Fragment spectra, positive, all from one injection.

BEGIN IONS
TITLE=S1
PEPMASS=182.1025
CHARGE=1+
133.0497 100 C5H9O4+ loss of CH7NO
159.0134 76
103.0391 60 C4H7O3+ loss of C2H9NO2
136.0759 56
87.0443 47 C4H7O2+ loss of C2H9NO3
115.0391 40 C5H7O3+ loss of CH9NO2
164.0708 38
85.0286 22 C4H5O2+ loss of C2H11NO3
165.0548 20
123.0442 18
107.0704 17 C4H11O3+ loss of C2H5NO2
154.0501 16
130.9822 15
140.0708 14
150.0551 14
89.0599 13 C4H9O2+ loss of C2H7NO3
182.1001 12
116.9663 12
119.0494 12
119.0704 12 C5H11O3+ loss of CH5NO2
164.1061 11
147.0653 11 C6H11O4+ loss of H2O + NH3
144.9976 10
122.0603 9
97.0285 8 C5H5O2+ loss of CH11NO3
147.0449 8
156.9976 8
154.0860 7
165.0762 6
91.0544 5
108.0810 4
138.0551 4
94.0653 4
120.0812 4
96.0444 4
137.0598 4
END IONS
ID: Ion C6H16NO5+, likely [M+NH4]+ of C6H12O5; structure open. Estimated probability 0.95. Elutes at 56 s.

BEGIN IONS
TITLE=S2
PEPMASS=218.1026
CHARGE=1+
138.0552 100 C7H8NO2+ loss of C2H8O3
126.0551 87 C6H8NO2+ loss of C3H8O3
97.0286 35 C5H5O2+
168.0658 31 C8H10NO3+ loss of CH6O2
84.0446 31 C4H6NO+
140.0708 31 C7H10NO2+ loss of C2H6O3
144.0658 28 C6H10NO3+ loss of C3H6O2
158.0814 25 C7H12NO3+ loss of C2H4O2
98.0602 24 C5H8NO+
111.0442 18 C6H7O2+
186.0765 18 C8H12NO4+ loss of CH4O
218.1008 17 C9H16NO5+ precursor
200.0919 17 C9H14NO4+ loss of H2O
96.0445 16 C5H6NO+
182.0815 16 C9H12NO3+ loss of 2 H2O
127.0392 15 C6H7O3+ loss of C3H9NO2
141.0548 13 C7H9O3+ loss of C2H7NO2
114.0553 12 C5H8NO2+
176.0925 10 C7H14NO4+ loss of C2H2O
109.0286 9 C6H5O2+
156.0656 9 C7H10NO3+ loss of C2H6O2
112.0756 8 C6H10NO+
128.0707 8 C6H10NO2+ loss of C3H6O3
110.0603 8 C6H8NO+
99.0444 8 C5H7O2+
150.0554 8 C8H8NO2+ loss of CH8O3
108.0446 6 C6H6NO+
116.0707 6 C5H10NO2+
83.0494 6 C5H7O+
85.0286 6 C4H5O2+
81.0338 6 C5H5O+
129.0550 6 C6H9O3+ loss of C3H7NO2
113.0596 6 C6H9O2+
159.0657 5 C7H11O4+ loss of C2H5NO
125.0601 5 C7H9O2+ loss of C2H7NO3
172.0971 5 C8H14NO3+ loss of CH2O2
END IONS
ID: The ion is C9H16NO5+. Estimated probability 1.00. Elutes at 54 s.

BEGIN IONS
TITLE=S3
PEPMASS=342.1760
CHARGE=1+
87.0442 100 C4H7O2+
85.0286 81 C4H5O2+
111.0442 65 C6H7O2+
75.0444 64 C3H7O2+
83.0493 62 C5H7O+
129.0547 58 C6H9O3+
99.0441 55 C5H7O2+
325.1007 38
101.0598 38 C5H9O2+
143.0706 33 C7H11O3+
127.0392 33 C6H7O3+
97.0285 31 C5H5O2+
324.1121 26
155.0342 22 C7H7O4+
161.0811 21 C7H13O4+
125.0599 21 C7H9O2+
169.0494 20 C8H9O4+
115.0755 19 C6H11O2+
147.0652 18 C6H11O4+
307.0909 18
113.0597 18 C6H9O2+
145.0499 18 C6H9O4+
115.0392 16 C5H7O3+
306.0987 16
239.0557 15
239.0920 14 C12H15O5+
143.0340 13 C6H7O4+
131.0704 12 C6H11O3+
225.0397 12
183.0652 12 C9H11O4+
278.1032 12
279.0975 12
85.0651 11 C5H9O+
307.1230 11
139.0394 11 C7H7O3+
113.0235 10 C5H5O3+
END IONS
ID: Ion C13H28NO9+, likely [M+NH4]+ of C13H24O9; structure open. Likely class: Organooxygen compounds. Estimated probability 0.91. Elutes at 57 s.

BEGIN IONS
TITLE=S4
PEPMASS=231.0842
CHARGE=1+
231.0842 100 C8H16NaO6+ precursor
199.0580 12 C7H12NaO5+ loss of CH4O
185.1327 9
157.1010 7
171.1166 6
213.1259 6
109.0650 6 C7H9O+
95.0491 6 C6H7O+
111.0440 5 C6H7O2+
128.0710 5
85.0285 5 C4H5O2+
83.0495 5 C5H7O+
153.0546 5 C8H9O3+ loss of H7NaO3
185.0274 5
139.0400 5 C7H7O3+ loss of CH9NaO3
139.0752 5 C8H11O2+ loss of H5NaO4
126.0548 4
97.0286 4 C5H5O2+
185.0959 4
145.1015 4
84.0445 4
110.0599 4
97.0651 4 C6H9O+
143.0858 4
131.0862 3
125.0606 3 C7H9O2+
121.0652 3 C8H9O+
107.0496 3 C7H7O+
129.0184 3 C5H5O4+
81.0337 3 C5H5O+
113.0233 3 C5H5O3+
99.0443 3 C5H7O2+
116.0709 3
123.0802 3 C8H11O+
203.1069 3
161.0963 3
END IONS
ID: The ion is C8H16NaO6+. Estimated probability 0.91. Elutes at 53 s.

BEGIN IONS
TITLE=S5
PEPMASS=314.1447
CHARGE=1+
97.0286 100 C5H5O2+
87.0442 80 C4H7O2+
115.0392 64 C5H7O3+
133.0498 58 C5H9O4+
211.0603 44 C10H11O5+
85.0286 44 C4H5O2+
111.0442 34 C6H7O2+
127.0393 32 C6H7O3+
169.0499 25 C8H9O4+
99.0442 23 C5H7O2+
129.0548 22 C6H9O3+
229.0710 20 C10H13O6+ loss of CH11NO3
243.0860 17 C11H15O6+ loss of H9NO3
139.0396 15 C7H7O3+
147.0652 15 C6H11O4+
279.1058 14
117.0550 14 C5H9O3+
297.1056 14
247.0816 13 C10H15O7+ loss of CH9NO2
265.0919 12 C10H17O8+ loss of CH7NO
151.0395 12 C8H7O3+
165.0547 11 C9H9O3+
75.0444 11 C3H7O2+
155.0340 11 C7H7O4+
81.0338 10 C5H5O+
123.0444 10 C7H7O2+
103.0388 9 C4H7O3+
261.0966 9 C11H17O7+ loss of 2 H2O + NH3
183.0652 9 C9H11O4+
89.0598 9 C4H9O2+
296.0802 8
296.1169 8
109.0287 8 C6H5O2+
141.0547 8 C7H9O3+
137.0603 7 C8H9O2+
143.0342 6 C6H7O4+
END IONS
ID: Ion C11H24NO9+, likely [M+NH4]+ of C11H20O9; structure open. Estimated probability 0.97. Elutes at 56 s.

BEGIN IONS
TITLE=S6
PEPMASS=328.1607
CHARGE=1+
87.0443 100 C4H7O2+
75.0444 75 C3H7O2+
85.0286 68 C4H5O2+
97.0286 63 C5H5O2+
129.0548 51 C6H9O3+
111.0443 47 C6H7O2+
127.0391 36 C6H7O3+
99.0442 33 C5H7O2+
115.0391 32 C5H7O3+
83.0494 30 C5H7O+
101.0599 26 C5H9O2+
131.0705 23 C6H11O3+
147.0654 20 C6H11O4+
225.0399 19
169.0497 19 C8H9O4+
155.0342 17 C7H7O4+
113.0599 14 C6H9O2+
225.0747 14
143.0340 12 C6H7O4+
257.0652 12
197.0444 12 C9H9O5+
211.0597 11 C10H11O5+
113.0234 11 C5H5O3+
229.0709 11 C10H13O6+ loss of C2H13NO3
139.0393 10 C7H7O3+
133.0498 10 C5H9O4+
183.0652 10 C9H11O4+
215.0550 10 C9H11O6+
239.0563 10
243.0505 10
275.0766 9
143.0706 9 C7H11O3+
95.0492 8 C6H7O+
125.0598 8 C7H9O2+
293.0852 7
179.0342 7 C9H7O4+
END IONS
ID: Ion C12H26NO9+, likely [M+NH4]+ of C12H22O9; structure open. Likely class: Organooxygen compounds. Estimated probability 0.94. Elutes at 54 s.

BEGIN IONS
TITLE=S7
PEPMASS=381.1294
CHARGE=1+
381.1293 100 C17H21N2O8+ precursor
363.1196 71 C17H19N2O7+ loss of H2O
335.1247 31 C16H19N2O6+ loss of CH2O2
364.1082 26
317.1121 23
363.1574 14
364.1501 13
345.1079 12 C17H17N2O6+ loss of 2 H2O
111.0442 12 C6H7O2+
318.1028 11
99.0442 11 C5H7O2+
346.1006 11
363.0804 10
275.1027 10 C14H15N2O4+
301.1181 9 C16H17N2O4+ loss of CH4O4
319.1284 9 C16H19N2O5+ loss of CH2O3
289.1170 9
321.1091 8 C15H17N2O6+ loss of C2H4O2
273.1237 8 C15H17N2O3+
110.0601 8 C6H8NO+
303.0985 8 C15H15N2O5+ loss of C2H6O3
335.0836 7
97.0288 7 C5H5O2+
345.1453 7
126.0550 7 C6H8NO2+
194.0805 7 C10H12NO3+
83.0494 7 C5H7O+
127.0395 7 C6H7O3+
164.0708 7 C9H10NO2+
271.0993 7
168.0657 6 C8H10NO3+
95.0493 6 C6H7O+
292.1176 6 C15H18NO5+ loss of C2H3NO3
138.0553 6 C7H8NO2+
335.1607 6
166.0866 6 C9H12NO2+
END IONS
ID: The ion is C17H21N2O8+. Estimated probability 0.91. Elutes at 63 s.

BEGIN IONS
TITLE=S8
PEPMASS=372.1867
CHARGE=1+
85.0286 100 C4H5O2+
87.0442 82 C4H7O2+
111.0442 80 C6H7O2+
99.0442 63 C5H7O2+
83.0493 54 C5H7O+
127.0392 51 C6H7O3+
97.0286 51 C5H5O2+
129.0547 50 C6H9O3+
159.0654 49 C7H11O4+
143.0705 46 C7H11O3+
337.0966 45
161.0810 38 C7H13O4+
101.0599 37 C5H9O2+
81.0337 36 C5H5O+
355.1081 36
75.0444 32 C3H7O2+
141.0550 32 C7H9O3+
141.0182 30 C6H5O4+
109.0285 30 C6H5O2+
155.0341 28 C7H7O4+
179.0918 25 C7H15O5+
177.0765 24 C7H13O5+
145.0497 23 C6H9O4+
319.0833 22
159.0822 21
113.0597 20 C6H9O2+
115.0757 15 C6H11O2+
354.0854 14
191.0911 14 C8H15O5+
291.0896 13
309.1011 13
95.0492 12 C6H7O+
354.1211 12
245.0813 12
115.0389 11 C5H7O3+
308.0774 11
END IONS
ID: Ion C14H30NO10+, likely [M+NH4]+ of C14H26O10; structure open. Estimated probability 0.97. Elutes at 58 s.

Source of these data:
Source given for the study: environmental samples
Instrument: Q Exactive
Study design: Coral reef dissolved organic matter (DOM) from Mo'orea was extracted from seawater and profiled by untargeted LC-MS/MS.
Method: Q Exactive LC-MS/MS, PPL extract
Material: seawater DOM (PPL extract)
Setting: coral reef, Mo'orea
Data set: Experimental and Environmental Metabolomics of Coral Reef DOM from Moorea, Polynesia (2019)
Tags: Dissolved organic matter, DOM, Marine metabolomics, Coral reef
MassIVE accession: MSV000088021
